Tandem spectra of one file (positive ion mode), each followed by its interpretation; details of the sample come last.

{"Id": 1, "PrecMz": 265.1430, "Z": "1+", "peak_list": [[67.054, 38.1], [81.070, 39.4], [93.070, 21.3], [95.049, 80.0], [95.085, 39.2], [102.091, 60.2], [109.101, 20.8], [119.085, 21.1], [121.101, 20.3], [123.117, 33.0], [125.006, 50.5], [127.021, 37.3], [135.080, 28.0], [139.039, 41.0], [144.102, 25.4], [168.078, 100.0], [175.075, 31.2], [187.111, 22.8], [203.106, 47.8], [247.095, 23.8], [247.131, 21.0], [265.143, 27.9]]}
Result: Ion C15H21O4+, likely [M+H]+ of C15H20O4; structure open. Confidence 0.91. Elutes at 2.6 min.
Assigned peaks: 265.143 C15H21O4+ precursor; 203.106 C13H15O2+ (loss of C2H6O2); 187.111 C13H15O+ (loss of C2H6O3); 175.075 C11H11O2+ (loss of C4H10O2); 168.078 C9H12O3+•; 139.039 C7H7O3+; 135.080 C9H11O+; 123.117 C9H15+; 121.101 C9H13+; 119.085 C9H11+; 109.101 C8H13+; 95.085 C7H11+; 95.049 C6H7O+; 93.070 C7H9+; 81.070 C6H9+; 67.054 C5H7+

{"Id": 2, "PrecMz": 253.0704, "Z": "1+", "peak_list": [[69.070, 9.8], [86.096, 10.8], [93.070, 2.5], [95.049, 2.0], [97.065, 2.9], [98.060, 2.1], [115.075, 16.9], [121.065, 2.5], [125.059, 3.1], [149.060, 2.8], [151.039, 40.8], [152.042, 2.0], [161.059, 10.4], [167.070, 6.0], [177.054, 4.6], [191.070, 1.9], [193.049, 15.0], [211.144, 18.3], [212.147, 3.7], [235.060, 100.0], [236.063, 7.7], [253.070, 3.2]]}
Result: Level 4: C12H12O6 | [M+H]+. Elutes at 2.8 min.
Assigned peaks: 253.070 C12H13O6+ precursor; 235.060 C12H11O5+ (loss of H2O); 193.049 C10H9O4+ (loss of C2H4O2); 177.054 C10H9O3+ (loss of C2H4O3); 167.070 C9H11O3+ (loss of C3H2O3); 161.059 C10H9O2+ (loss of C2H4O4); 151.039 C8H7O3+; 69.070 C5H9+

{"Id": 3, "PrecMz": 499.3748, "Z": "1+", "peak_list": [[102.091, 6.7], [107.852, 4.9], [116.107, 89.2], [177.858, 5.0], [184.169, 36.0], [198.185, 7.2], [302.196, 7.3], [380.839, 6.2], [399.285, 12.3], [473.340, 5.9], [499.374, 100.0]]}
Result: Ion C27H51N2O6+, likely [M+H]+ of C27H50N2O6; structure open. Confidence 0.92. Elutes at 2.0 min.
Assigned peaks: 499.374 C27H51N2O6+ precursor; 399.285 C21H39N2O5+; 302.196 C15H28NO5+; 198.185 C12H24NO+; 184.169 C11H22NO+; 116.107 C6H14NO+; 102.091 C5H12NO+

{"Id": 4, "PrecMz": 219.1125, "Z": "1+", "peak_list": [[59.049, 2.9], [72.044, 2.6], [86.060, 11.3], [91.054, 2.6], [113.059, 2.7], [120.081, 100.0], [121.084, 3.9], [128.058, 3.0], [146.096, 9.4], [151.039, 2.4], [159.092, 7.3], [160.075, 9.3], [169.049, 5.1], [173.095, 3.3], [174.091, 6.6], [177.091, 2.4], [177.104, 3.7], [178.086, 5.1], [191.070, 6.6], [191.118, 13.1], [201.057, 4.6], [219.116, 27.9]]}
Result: Ion C12H15N2O2+, likely [M+H]+ of C12H14N2O2; structure open. Confidence 0.84. Elutes at 2.3 min.
Assigned peaks: 191.118 C11H15N2O+ (loss of CO); 178.086 C10H12NO2+ (loss of C2H3N); 174.091 C11H12NO+ (loss of CH3NO); 160.075 C10H10NO+ (loss of C2H5NO); 159.092 C10H11N2+ (loss of C2H4O2); 146.096 C10H12N+ (loss of C2H3NO2); 120.081 C8H10N+ (loss of C4H5NO2); 86.060 C4H8NO+
Candidates for C12H14N2O2 [M+H]+, with the chance of each: Cyclo(L-Phe-Ala), CC1NC(=O)C(Cc2ccccc2)NC1=O, p=0.31; something else, p=0.69

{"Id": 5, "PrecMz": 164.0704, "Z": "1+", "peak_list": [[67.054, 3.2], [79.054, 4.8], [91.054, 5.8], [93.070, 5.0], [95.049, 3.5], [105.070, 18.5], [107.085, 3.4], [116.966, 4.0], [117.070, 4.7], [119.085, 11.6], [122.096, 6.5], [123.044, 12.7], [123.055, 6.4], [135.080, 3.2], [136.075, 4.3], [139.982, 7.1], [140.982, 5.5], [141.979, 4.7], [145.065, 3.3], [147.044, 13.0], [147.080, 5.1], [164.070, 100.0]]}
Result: Ion formula C9H10NO2+; adduct and structure open. Confidence 0.99. Elutes at 2.2 min.
Assigned peaks: 164.070 C9H10NO2+ precursor; 147.044 C9H7O2+ (loss of NH3); 136.075 C8H10NO+ (loss of CO); 123.044 C7H7O2+ (loss of C2H3N); 105.070 C8H9+ (loss of CHNO2); 95.049 C6H7O+ (loss of C3H3NO); 93.070 C7H9+ (loss of C2HNO2); 91.054 C7H7+ (loss of C2H3NO2); 79.054 C6H7+ (loss of C3H3NO2); 67.054 C5H7+ (loss of C4H3NO2)

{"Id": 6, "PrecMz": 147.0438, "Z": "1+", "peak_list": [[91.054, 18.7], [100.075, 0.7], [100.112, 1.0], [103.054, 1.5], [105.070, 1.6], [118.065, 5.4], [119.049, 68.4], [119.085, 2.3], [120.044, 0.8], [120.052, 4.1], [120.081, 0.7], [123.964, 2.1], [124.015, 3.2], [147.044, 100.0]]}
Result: Ion formula C9H7O2+; adduct and structure open. Confidence 1.00. Elutes at 2.7 min.
Assigned peaks: 147.044 C9H7O2+ precursor; 119.049 C8H7O+ (loss of CO); 91.054 C7H7+ (loss of C2O2)

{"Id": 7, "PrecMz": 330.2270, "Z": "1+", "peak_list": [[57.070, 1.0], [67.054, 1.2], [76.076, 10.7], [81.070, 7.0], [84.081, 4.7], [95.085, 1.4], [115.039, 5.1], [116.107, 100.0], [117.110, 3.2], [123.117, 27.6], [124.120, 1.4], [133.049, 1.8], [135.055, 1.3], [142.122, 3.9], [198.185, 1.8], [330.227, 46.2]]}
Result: Ion C17H32NO5+, likely [M+H]+ of C17H31NO5; structure open. Confidence 0.97. Elutes at 2.7 min.
Assigned peaks: 330.227 C17H32NO5+ precursor; 123.117 C9H15+; 116.107 C6H14NO+; 115.039 C5H7O3+; 84.081 C5H10N+; 81.070 C6H9+; 76.076 C3H10NO+
Candidates for C17H31NO5 [M+H]+, with the chance of each: COCCN1C(C)(C)CC(OC(=O)CCCC(=O)O)CC1(C)C (in silico), p=0.09; COCCN1C(C)(C)CC(OC(=O)CCC(=O)OC)CC1(C)C (in silico), p=0.06; something else, p=0.85

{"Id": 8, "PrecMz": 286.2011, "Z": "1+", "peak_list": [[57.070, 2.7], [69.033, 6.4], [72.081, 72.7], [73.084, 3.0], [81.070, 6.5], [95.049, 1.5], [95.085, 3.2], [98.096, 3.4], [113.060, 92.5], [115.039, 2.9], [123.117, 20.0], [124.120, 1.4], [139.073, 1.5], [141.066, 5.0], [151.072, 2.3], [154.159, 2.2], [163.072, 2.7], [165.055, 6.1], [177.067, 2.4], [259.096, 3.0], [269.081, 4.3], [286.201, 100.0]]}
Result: Ion formula C15H28NO4+; adduct and structure open. Confidence 0.98. Elutes at 2.3 min.
Assigned peaks: 286.201 C15H28NO4+ precursor; 123.117 C9H15+; 113.060 C6H9O2+; 81.070 C6H9+; 72.081 C4H10N+; 69.033 C4H5O+

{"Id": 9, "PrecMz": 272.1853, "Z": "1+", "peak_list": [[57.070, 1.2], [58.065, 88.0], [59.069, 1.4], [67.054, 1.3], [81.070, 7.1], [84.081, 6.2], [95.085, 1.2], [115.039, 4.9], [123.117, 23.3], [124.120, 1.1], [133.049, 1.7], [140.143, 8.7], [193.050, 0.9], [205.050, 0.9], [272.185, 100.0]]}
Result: Ion formula C14H26NO4+; adduct and structure open. Likely class: Fatty Acyls. Confidence 1.00. Elutes at 2.3 min.
Assigned peaks: 272.185 C14H26NO4+ precursor; 140.143 C9H18N+; 123.117 C9H15+; 115.039 C5H7O3+; 84.081 C5H10N+; 81.070 C6H9+; 58.065 C3H8N+

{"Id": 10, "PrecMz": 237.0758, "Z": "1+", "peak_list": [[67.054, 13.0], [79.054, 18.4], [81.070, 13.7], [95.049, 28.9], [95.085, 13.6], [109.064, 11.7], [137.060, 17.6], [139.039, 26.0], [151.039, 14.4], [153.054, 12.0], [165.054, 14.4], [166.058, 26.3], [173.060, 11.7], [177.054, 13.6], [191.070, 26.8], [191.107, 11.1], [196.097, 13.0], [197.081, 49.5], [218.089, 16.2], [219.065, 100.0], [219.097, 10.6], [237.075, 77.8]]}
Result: Ion C12H13O5+, likely [M+H]+ of C12H12O5; structure open. Confidence 0.70. Elutes at 2.1 min.
Assigned peaks: 237.075 C12H13O5+ precursor; 219.065 C12H11O4+ (loss of H2O); 191.070 C11H11O3+ (loss of CH2O2); 177.054 C10H9O3+ (loss of C2H4O2); 173.060 C11H9O2+ (loss of CH2O2 + H2O); 165.054 C9H9O3+ (loss of C3H4O2); 153.054 C8H9O3+ (loss of C4H4O2); 151.039 C8H7O3+ (loss of C4H6O2); 139.039 C7H7O3+ (loss of C5H6O2); 137.060 C8H9O2+; 109.064 C7H9O+; 95.049 C6H7O+; 81.070 C6H9+; 79.054 C6H7+; 67.054 C5H7+

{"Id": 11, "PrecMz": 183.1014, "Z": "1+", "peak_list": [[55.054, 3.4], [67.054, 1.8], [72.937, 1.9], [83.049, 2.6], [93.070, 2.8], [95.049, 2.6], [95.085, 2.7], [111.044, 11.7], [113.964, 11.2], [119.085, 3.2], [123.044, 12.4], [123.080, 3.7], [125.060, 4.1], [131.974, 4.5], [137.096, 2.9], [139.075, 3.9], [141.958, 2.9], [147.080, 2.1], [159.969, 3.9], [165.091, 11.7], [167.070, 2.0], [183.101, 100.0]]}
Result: Ion formula C10H15O3+; adduct and structure open. Confidence 1.00. Elutes at 2.3 min.
Assigned peaks: 183.101 C10H15O3+ precursor; 167.070 C9H11O3+ (loss of CH4); 165.091 C10H13O2+ (loss of H2O); 147.080 C10H11O+ (loss of 2 H2O); 139.075 C8H11O2+ (loss of C2H4O); 137.096 C9H13O+ (loss of CH2O2); 125.060 C7H9O2+ (loss of C3H6O); 123.080 C8H11O+ (loss of C2H4O2); 123.044 C7H7O2+ (loss of C3H8O); 119.085 C9H11+ (loss of CH2O2 + H2O); 111.044 C6H7O2+ (loss of C4H8O); 95.085 C7H11+ (loss of C3H4O3); 95.049 C6H7O+ (loss of C4H8O2); 93.070 C7H9+ (loss of C3H6O3); 83.049 C5H7O+; 67.054 C5H7+; 55.054 C4H7+

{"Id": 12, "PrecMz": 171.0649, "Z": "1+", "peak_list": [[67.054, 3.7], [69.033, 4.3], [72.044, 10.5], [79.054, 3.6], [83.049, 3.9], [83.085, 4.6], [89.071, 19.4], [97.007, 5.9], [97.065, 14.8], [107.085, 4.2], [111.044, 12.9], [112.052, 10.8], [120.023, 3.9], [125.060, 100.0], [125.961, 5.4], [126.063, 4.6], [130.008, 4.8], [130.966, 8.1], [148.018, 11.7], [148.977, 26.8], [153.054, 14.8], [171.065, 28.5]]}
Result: Ion C8H11O4+, likely [M+H]+ of C8H10O4; structure open. Confidence 0.99. Elutes at 2.4 min.
Assigned peaks: 171.065 C8H11O4+ precursor; 153.054 C8H9O3+ (loss of H2O); 125.060 C7H9O2+ (loss of CH2O2); 111.044 C6H7O2+ (loss of C2H4O2); 97.065 C6H9O+ (loss of C2H2O3); 83.085 C6H11+ (loss of C2O4); 69.033 C4H5O+
Candidates for C8H10O4 [M+H]+, with the chance of each: Penicillic acid, C=C(C)C(=O)C(=CC(=O)O)OC, p=0.15; 5-hydroxy-4-methoxy-5-prop-1-en-2-ylfuran-2-one, C=C(C)C1(O)OC(=O)C=C1OC, p=0.06; something else, p=0.79

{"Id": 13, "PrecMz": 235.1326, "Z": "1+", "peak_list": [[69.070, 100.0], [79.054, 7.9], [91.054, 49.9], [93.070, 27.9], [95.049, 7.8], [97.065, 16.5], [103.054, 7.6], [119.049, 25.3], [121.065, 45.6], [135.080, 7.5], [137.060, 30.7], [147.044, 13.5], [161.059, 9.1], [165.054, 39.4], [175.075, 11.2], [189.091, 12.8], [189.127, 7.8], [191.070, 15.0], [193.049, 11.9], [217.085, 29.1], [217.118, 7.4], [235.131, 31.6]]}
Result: Ion formula C14H19O3+; adduct and structure open. Confidence 1.00. Elutes at 2.8 min.
Assigned peaks: 235.131 C14H19O3+ precursor; 191.070 C11H11O3+ (loss of C3H8); 189.127 C13H17O+ (loss of CH2O2); 189.091 C12H13O2+ (loss of C2H6O); 175.075 C11H11O2+ (loss of C3H8O); 165.054 C9H9O3+ (loss of C5H10); 161.059 C10H9O2+ (loss of C4H10O); 147.044 C9H7O2+ (loss of C5H12O); 137.060 C8H9O2+ (loss of C6H10O); 135.080 C9H11O+; 121.065 C8H9O+; 119.049 C8H7O+; 103.054 C8H7+; 97.065 C6H9O+; 95.049 C6H7O+; 93.070 C7H9+; 91.054 C7H7+; 79.054 C6H7+; 69.070 C5H9+

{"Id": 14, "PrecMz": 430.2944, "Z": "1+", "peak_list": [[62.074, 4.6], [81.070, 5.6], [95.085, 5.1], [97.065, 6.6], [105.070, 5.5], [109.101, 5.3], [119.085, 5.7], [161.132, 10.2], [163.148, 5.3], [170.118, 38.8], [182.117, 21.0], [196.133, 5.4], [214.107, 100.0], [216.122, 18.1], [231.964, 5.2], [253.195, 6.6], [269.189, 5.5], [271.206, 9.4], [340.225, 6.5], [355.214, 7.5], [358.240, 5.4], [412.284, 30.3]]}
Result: Level 3: C26H39NO4 | [M+H]+ | CCC(C)c1c(O)c(C(=O)C2C3C(C)CC(C)CC3C=CC2C2(C)OC2C)c(O)n1C or isomer. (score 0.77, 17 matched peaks). Elutes at 1.9 min.
Assigned peaks: 412.284 C26H38NO3+ (loss of H2O); 214.107 C10H16NO4+; 196.133 C11H18NO2+; 182.117 C10H16NO2+; 170.118 C9H16NO2+; 163.148 C12H19+; 161.132 C12H17+; 119.085 C9H11+; 109.101 C8H13+; 105.070 C8H9+; 97.065 C6H9O+; 95.085 C7H11+; 81.070 C6H9+

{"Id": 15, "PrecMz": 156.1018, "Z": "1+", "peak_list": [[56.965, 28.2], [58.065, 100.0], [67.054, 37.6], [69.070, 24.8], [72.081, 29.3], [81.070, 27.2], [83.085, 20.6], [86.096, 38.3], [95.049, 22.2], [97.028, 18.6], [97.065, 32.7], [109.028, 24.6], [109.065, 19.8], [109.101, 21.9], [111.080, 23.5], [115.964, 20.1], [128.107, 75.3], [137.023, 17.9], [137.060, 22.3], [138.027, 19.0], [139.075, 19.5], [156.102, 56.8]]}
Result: Ion formula C8H14NO2+; adduct and structure open. Confidence 1.00. Elutes at 2.5 min.
Assigned peaks: 156.102 C8H14NO2+ precursor; 139.075 C8H11O2+ (loss of NH3); 111.080 C7H11O+ (loss of CH3NO); 109.065 C7H9O+ (loss of CH5NO); 97.065 C6H9O+ (loss of C2H5NO); 97.028 C5H5O2+ (loss of C3H9N); 95.049 C6H7O+ (loss of C2H7NO); 83.085 C6H11+ (loss of C2H3NO2); 81.070 C6H9+ (loss of C2H5NO2); 69.070 C5H9+ (loss of C3H5NO2); 67.054 C5H7+ (loss of C3H7NO2)

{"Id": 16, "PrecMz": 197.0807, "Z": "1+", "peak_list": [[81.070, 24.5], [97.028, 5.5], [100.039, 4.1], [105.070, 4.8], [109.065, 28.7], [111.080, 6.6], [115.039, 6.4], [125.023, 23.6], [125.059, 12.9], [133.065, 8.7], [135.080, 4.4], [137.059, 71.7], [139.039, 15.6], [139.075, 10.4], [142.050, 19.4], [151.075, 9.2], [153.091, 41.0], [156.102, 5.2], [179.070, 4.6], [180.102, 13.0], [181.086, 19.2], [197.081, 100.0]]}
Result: Ion C10H13O4+, likely [M+H]+ of C10H12O4; structure open. Confidence 0.92. Elutes at 2.5 min.
Assigned peaks: 197.081 C10H13O4+ precursor; 179.070 C10H11O3+ (loss of H2O); 153.091 C9H13O2+ (loss of CO2); 151.075 C9H11O2+ (loss of CH2O2); 139.075 C8H11O2+ (loss of C2H2O2); 139.039 C7H7O3+ (loss of C3H6O); 137.059 C8H9O2+ (loss of C2H4O2); 135.080 C9H11O+ (loss of CH2O3); 133.065 C9H9O+ (loss of CH2O2 + H2O); 125.059 C7H9O2+ (loss of C3H4O2); 125.023 C6H5O3+ (loss of C4H8O); 115.039 C5H7O3+ (loss of C5H6O); 111.080 C7H11O+ (loss of C3H2O3); 109.065 C7H9O+ (loss of C3H4O3); 105.070 C8H9+ (loss of C2H4O4); 97.028 C5H5O2+; 81.070 C6H9+

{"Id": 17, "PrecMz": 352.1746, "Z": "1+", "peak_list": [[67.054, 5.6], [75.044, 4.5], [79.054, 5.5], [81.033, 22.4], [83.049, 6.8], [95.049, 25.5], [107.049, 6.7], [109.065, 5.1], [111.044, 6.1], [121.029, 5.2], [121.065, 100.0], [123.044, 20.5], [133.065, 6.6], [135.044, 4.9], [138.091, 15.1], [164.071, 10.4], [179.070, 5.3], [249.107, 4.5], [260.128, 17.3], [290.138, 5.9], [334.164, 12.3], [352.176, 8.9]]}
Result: Ion C18H26NO6+, likely [M+H]+ of C18H25NO6; structure open. Confidence 0.92. Elutes at 2.4 min.
Assigned peaks: 352.176 C18H26NO6+ precursor; 334.164 C18H24NO5+ (loss of H2O); 290.138 C16H20NO4+ (loss of C2H6O2); 260.128 C15H18NO3+ (loss of C3H8O3); 179.070 C10H11O3+; 164.071 C9H10NO2+; 138.091 C8H12NO+; 135.044 C8H7O2+; 133.065 C9H9O+; 123.044 C7H7O2+; 121.065 C8H9O+; 121.029 C7H5O2+; 111.044 C6H7O2+; 109.065 C7H9O+; 107.049 C7H7O+; 95.049 C6H7O+; 83.049 C5H7O+; 81.033 C5H5O+; 79.054 C6H7+; 75.044 C3H7O2+; 67.054 C5H7+
Candidates for C18H25NO6 [M+H]+, with the chance of each: CC(O)C(O)C(O)C(O)C=CC=CC(=O)NCCc1ccc(O)cc1 (in silico), p=0.21; something else, p=0.79

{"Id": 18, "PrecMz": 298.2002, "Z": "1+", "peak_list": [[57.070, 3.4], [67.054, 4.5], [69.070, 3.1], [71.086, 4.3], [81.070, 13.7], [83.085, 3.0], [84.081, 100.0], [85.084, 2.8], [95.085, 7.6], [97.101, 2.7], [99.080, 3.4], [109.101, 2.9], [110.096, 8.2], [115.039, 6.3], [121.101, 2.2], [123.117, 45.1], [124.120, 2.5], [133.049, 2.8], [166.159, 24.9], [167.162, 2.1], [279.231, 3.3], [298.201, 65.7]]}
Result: Ion formula C16H28NO4+; adduct and structure open. Confidence 0.99. Elutes at 2.1 min.
Assigned peaks: 298.201 C16H28NO4+ precursor; 166.159 C11H20N+; 123.117 C9H15+; 115.039 C5H7O3+; 110.096 C7H12N+; 95.085 C7H11+; 84.081 C5H10N+; 81.070 C6H9+; 71.086 C5H11+; 67.054 C5H7+

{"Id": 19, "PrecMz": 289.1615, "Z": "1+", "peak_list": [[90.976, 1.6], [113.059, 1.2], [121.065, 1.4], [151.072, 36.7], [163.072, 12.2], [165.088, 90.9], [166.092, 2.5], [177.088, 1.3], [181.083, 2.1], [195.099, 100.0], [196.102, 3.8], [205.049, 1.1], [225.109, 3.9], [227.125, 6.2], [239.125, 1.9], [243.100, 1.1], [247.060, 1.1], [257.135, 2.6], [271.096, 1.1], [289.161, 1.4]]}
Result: Ion C10H21N6O4+, likely [M+H]+ of C10H20N6O4; structure open. Confidence 0.95. Elutes at 2.4 min.
Assigned peaks: 289.161 C10H21N6O4+ precursor; 227.125 C8H15N6O2+ (loss of C2H6O2); 195.099 C7H11N6O+ (loss of C3H10O3)
Candidates for C10H20N6O4 [M+H]+, with the chance of each: COCN(CO)c1nc(N)nc(N(COC)COC)n1, p=0.50; COCNc1nc(NCOC)nc(N(CO)COC)n1, p=0.13; something else, p=0.37

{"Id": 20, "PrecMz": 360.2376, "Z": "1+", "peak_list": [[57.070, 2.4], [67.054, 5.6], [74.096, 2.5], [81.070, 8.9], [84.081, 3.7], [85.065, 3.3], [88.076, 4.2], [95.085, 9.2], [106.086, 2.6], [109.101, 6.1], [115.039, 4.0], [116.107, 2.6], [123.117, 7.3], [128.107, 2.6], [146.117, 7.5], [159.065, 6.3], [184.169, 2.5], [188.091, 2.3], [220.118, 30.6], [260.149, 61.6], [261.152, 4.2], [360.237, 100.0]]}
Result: Ion C18H34NO6+, likely [M+H]+ of C18H33NO6; structure open. Confidence 0.92. Elutes at 2.5 min.
Assigned peaks: 360.237 C18H34NO6+ precursor; 260.149 C12H22NO5+; 220.118 C9H18NO5+; 184.169 C11H22NO+; 159.065 C7H11O4+; 146.117 C7H16NO2+; 128.107 C7H14NO+; 123.117 C9H15+; 116.107 C6H14NO+; 115.039 C5H7O3+; 109.101 C8H13+; 106.086 C4H12NO2+; 95.085 C7H11+; 88.076 C4H10NO+; 85.065 C5H9O+; 84.081 C5H10N+; 81.070 C6H9+; 74.096 C4H12N+; 67.054 C5H7+
Candidates for C18H33NO6 [M+H]+, with the chance of each: COC(=O)CCC(=O)OCCOCCN1C(C)(C)CC(O)CC1(C)C (in silico), p=0.13; COC(=O)CCC(=O)OC1CC(C)(C)N(OCC(C)(C)O)C(C)(C)C1, p=0.07; something else, p=0.80

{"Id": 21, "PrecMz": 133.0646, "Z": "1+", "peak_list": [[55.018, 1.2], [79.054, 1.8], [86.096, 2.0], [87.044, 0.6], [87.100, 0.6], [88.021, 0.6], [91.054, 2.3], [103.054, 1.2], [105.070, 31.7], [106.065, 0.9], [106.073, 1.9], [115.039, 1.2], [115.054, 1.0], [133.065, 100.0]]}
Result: Ion formula C9H9O+; adduct and structure open. Confidence 1.00. Elutes at 2.2 min.
Assigned peaks: 133.065 C9H9O+ precursor; 105.070 C8H9+ (loss of CO); 91.054 C7H7+ (loss of C2H2O); 79.054 C6H7+ (loss of C3H2O)

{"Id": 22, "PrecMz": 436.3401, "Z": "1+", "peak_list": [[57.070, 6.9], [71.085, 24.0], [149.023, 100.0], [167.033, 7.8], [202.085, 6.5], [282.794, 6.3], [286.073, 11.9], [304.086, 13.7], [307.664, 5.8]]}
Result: Ion C26H46NO4+, likely [M+NH4]+ of C26H42O4; structure open. Confidence 0.90. Elutes at 2.5 min.
Assigned peaks: 202.085 C12H12NO2+; 167.033 C8H7O4+; 149.023 C8H5O3+; 71.085 C5H11+; 57.070 C4H9+
Candidates for C26H42O4 [M+NH4]+, with the chance of each: Dinonyl phthalate, CCCCCCCCCOC(=O)c1ccccc1C(=O)OCCCCCCCCC, p=0.11; Octyl decyl phthalate, CCCCCCCCCCOC(=O)c1ccccc1C(=O)OCCCCCCCC, p=0.05; 1-O-heptyl 2-O-undecyl benzene-1,2-dicarboxylate, CCCCCCCCCCCOC(=O)c1ccccc1C(=O)OCCCCCCC, p=0.04; bis(2-ethylheptyl) benzene-1,2-dicarboxylate, CCCCCC(CC)COC(=O)c1ccccc1C(=O)OCC(CC)CCCCC, p=0.03; something else, p=0.77

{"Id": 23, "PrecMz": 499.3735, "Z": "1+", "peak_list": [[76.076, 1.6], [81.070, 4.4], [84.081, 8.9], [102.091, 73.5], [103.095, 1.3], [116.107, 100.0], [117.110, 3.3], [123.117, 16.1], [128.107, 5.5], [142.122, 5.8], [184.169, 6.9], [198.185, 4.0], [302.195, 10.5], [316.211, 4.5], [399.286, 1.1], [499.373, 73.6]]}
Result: Ion C27H51N2O6+, likely [M+H]+ of C27H50N2O6; structure open. Confidence 0.97. Elutes at 2.4 min.
Assigned peaks: 499.373 C27H51N2O6+ precursor; 316.211 C16H30NO5+; 302.195 C15H28NO5+; 198.185 C12H24NO+; 184.169 C11H22NO+; 142.122 C8H16NO+; 128.107 C7H14NO+; 123.117 C9H15+; 116.107 C6H14NO+; 102.091 C5H12NO+; 84.081 C5H10N+; 81.070 C6H9+

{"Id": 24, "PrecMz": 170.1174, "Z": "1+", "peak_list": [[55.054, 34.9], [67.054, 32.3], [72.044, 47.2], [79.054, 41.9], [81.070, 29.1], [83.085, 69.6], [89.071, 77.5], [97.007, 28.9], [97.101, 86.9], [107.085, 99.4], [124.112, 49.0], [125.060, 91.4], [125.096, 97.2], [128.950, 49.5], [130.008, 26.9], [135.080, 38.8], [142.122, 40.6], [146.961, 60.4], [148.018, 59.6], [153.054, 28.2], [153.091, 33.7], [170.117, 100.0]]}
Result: Ion formula C9H16NO2+; adduct and structure open. Confidence 1.00. Elutes at 2.7 min.
Assigned peaks: 170.117 C9H16NO2+ precursor; 153.091 C9H13O2+ (loss of NH3); 142.122 C8H16NO+ (loss of CO); 135.080 C9H11O+ (loss of H2O + NH3); 125.096 C8H13O+ (loss of CH3NO); 125.060 C7H9O2+ (loss of C2H7N); 124.112 C8H14N+ (loss of CH2O2); 107.085 C8H11+ (loss of CH5NO2); 97.101 C7H13+ (loss of C2H3NO2); 83.085 C6H11+ (loss of C3H5NO2); 81.070 C6H9+ (loss of C3H7NO2); 79.054 C6H7+ (loss of C3H9NO2); 72.044 C3H6NO+ (loss of C6H10O); 67.054 C5H7+; 55.054 C4H7+

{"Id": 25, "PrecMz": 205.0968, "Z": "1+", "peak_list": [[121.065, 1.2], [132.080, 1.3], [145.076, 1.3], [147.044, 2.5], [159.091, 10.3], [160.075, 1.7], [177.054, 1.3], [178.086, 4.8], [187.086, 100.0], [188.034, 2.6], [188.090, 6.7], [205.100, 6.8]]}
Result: Ion C11H13N2O2+, likely [M+H]+ of C11H12N2O2; structure open. Confidence 0.72. Elutes at 2.8 min.
Assigned peaks: 187.086 C11H11N2O+ (loss of H2O); 178.086 C10H12NO2+ (loss of HCN); 159.091 C10H11N2+ (loss of CH2O2)
Candidates for C11H12N2O2 [M+H]+, with the chance of each: 4-(1H-benzimidazol-2-yl)butanoic acid, O=C(O)CCCc1nc2ccccc2[nH]1, p=0.21; something else, p=0.79

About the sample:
Mass spectrometer: Q Exactive
This injection: extract: ethyl acetate; run type: medium control; method: C18 reverse phase, positive ESI, Q Exactive; time: 3 weeks; material: fungal culture extract
Dataset: Chemical and Genetic Fungal Diversity
